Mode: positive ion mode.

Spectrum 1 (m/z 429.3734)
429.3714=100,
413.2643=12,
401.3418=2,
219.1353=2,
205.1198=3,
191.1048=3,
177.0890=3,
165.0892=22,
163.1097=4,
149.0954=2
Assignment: Composition C29H49O2+; not identified further. Retention time: 9.9 min.
Peak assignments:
  429.3714 precursor
  401.3418 C27H45O2+ (loss of C2H4)
  191.1048 C12H15O2+
  177.0890 C11H13O2+
  165.0892 C10H13O2+
  149.0954 C10H13O+
Possible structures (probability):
  0.12 Cc1c(C)c2c(c(C)c1O)C=CC(C)(CCCC(C)CCCC(C)CCCC(C)C)O2 as [M+H]+
  0.09 Tocopherylquinone, CC1=C(C)C(=O)C(CCC(C)(O)CCCC(C)CCCC(C)CCCC(C)C)=C(C)C1=O as [M+H-H2O]+
  0.04 Cc1c(C)c2c(c(C)c1O)CCC(C)(CCCC(C)CCCC(C)CCCC(C)(C)O)O2 as [M+H-H2O]+
  0.03 13-hydroxy-alpha-tocopherol, Cc1c(C)c2c(c(C)c1O)CCC(C)(CCCC(C)CCCC(C)CCCC(C)CO)O2 as [M+H-H2O]+
  0.72 none of these

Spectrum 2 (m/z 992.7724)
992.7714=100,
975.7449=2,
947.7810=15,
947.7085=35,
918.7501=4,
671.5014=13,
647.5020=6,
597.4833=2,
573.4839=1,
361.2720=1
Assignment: Level 3: TG 62:14 | C65H98O6 | [M+NH4]+. Retention time: 9.9 min.
Peak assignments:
  992.7714 precursor
  975.7449 C65H99O6+ (loss of NH3)
  947.7085 C63H95O6+ (loss of C2H7N)
  671.5014 C45H67O4+
  647.5020 C43H67O4+
  597.4833 C39H65O4+

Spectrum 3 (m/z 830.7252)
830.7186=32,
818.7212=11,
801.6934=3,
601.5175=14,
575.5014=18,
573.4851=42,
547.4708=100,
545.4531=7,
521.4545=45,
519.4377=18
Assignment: Level 3: TG 49:4 | C52H92O6 | [M+NH4]+. Retention time: 9.9 min.
Peak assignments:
  830.7186 precursor
  601.5175 C39H69O4+
  575.5014 C37H67O4+
  573.4851 C37H65O4+
  547.4708 C35H63O4+
  545.4531 C35H61O4+
  521.4545 C33H61O4+
  519.4377 C33H59O4+

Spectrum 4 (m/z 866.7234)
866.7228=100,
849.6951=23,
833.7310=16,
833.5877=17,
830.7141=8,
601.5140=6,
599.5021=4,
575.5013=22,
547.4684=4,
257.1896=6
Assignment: Composition C53H97NNaO6+; not identified further. Another ion of the same compound would help confirm this. Retention time: 9.9 min.
Peak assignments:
  866.7228 precursor
  849.6951 C53H94NaO6+ (loss of NH3)

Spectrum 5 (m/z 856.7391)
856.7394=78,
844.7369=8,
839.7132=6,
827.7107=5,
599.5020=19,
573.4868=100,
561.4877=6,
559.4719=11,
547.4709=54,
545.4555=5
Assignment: C54H98NO6+; most likely C54H94O6 as [M+NH4]+. No structure assigned. Retention time: 9.9 min.
Peak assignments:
  856.7394 precursor
  839.7132 C54H95O6+ (loss of NH3)
  827.7107 C53H95O6+ (loss of CH3N)
  599.5020 C39H67O4+
  573.4868 C37H65O4+
  561.4877 C36H65O4+
  559.4719 C36H63O4+
  547.4709 C35H63O4+
  545.4555 C35H61O4+

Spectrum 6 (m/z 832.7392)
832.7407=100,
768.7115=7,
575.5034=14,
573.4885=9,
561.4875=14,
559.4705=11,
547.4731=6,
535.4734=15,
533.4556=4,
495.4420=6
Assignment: Composition C52H98NO6+; not identified further. Likely class: Glycerolipids. Retention time: 10.1 min.
Peak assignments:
  832.7407 precursor
  768.7115 C47H94NO6+ (loss of C5H4)
  575.5034 C37H67O4+
  573.4885 C37H65O4+
  561.4875 C36H65O4+
  559.4705 C36H63O4+
  547.4731 C35H63O4+
  535.4734 C34H63O4+
  533.4556 C34H61O4+
  495.4420 C31H59O4+

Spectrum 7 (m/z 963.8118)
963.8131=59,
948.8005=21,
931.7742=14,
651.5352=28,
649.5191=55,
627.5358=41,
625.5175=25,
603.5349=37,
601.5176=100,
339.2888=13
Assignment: Composition C61H107N2O6+; not identified further. Another ion of the same compound would help confirm this. Retention time: 10.3 min.
Peak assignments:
  963.8131 precursor
  627.5358 C41H71O4+
  339.2888 C21H39O3+

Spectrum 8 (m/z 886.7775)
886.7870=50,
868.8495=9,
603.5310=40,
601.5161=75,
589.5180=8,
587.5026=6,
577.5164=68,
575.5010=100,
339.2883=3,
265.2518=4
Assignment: C56H104NO6+; most likely C56H100O6 as [M+NH4]+. No structure assigned. Retention time: 10.4 min.
Peak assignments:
  886.7870 precursor
  603.5310 C39H71O4+
  601.5161 C39H69O4+
  589.5180 C38H69O4+
  587.5026 C38H67O4+
  577.5164 C37H69O4+
  575.5010 C37H67O4+
  265.2518 C18H33O+

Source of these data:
Source: Mus musculus
Study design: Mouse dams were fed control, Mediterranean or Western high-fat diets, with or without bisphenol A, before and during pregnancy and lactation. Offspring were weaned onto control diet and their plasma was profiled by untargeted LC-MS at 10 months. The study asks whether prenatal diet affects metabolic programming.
Treatment: maternal control diet plus BPA
Time: 10 months
Material: plasma
Study: Metabolomics Workbench ST000670 - GNPS - Exposure to high fat diets and bisphenol
